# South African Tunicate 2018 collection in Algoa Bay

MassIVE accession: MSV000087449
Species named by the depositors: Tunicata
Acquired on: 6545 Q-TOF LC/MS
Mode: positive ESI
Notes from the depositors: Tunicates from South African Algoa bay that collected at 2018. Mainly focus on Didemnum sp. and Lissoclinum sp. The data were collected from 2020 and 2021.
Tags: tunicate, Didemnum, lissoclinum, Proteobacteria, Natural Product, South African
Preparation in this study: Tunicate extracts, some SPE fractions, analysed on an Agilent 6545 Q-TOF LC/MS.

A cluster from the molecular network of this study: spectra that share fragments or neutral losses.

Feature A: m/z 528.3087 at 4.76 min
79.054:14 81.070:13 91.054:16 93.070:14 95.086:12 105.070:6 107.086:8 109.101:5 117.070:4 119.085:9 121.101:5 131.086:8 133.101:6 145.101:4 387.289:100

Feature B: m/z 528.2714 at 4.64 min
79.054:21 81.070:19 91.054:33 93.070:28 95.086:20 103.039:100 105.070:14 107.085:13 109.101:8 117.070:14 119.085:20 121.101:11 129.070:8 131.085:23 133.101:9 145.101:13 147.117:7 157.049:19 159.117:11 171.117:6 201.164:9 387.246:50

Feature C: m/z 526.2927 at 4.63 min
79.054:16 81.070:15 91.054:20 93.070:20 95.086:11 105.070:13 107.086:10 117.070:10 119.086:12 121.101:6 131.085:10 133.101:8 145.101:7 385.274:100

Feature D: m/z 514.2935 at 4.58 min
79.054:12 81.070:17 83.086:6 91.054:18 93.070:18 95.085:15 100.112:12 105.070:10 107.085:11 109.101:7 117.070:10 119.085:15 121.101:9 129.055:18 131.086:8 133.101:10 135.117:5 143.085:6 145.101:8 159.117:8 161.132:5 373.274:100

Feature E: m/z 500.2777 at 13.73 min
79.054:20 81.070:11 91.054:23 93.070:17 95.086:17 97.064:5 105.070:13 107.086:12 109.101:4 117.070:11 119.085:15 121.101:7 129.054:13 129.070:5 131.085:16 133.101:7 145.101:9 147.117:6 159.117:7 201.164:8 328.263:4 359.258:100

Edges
C = E +C2H2 (26.015)
A = C +H2 (2.016)
C = D +C (11.999)
B = C +O -CH2 (1.979)

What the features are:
C: Lipid: LPE 22:6 (C27H44NO7P, [M+H]+).
E: Lipid: LPE 20:5 (C25H42NO7P, [M+H]+). Double-bond position and branching are not determined.
A: Lipid: LPE 22:5 (C27H46NO7P, [M+H]+). Double-bond position and branching are not determined.
D: Lipid: LPE 21:5 (C26H44NO7P, [M+H]+). Double-bond position and branching are not determined.
B: Ion formula C26H43NO8P+; adduct and structure open.
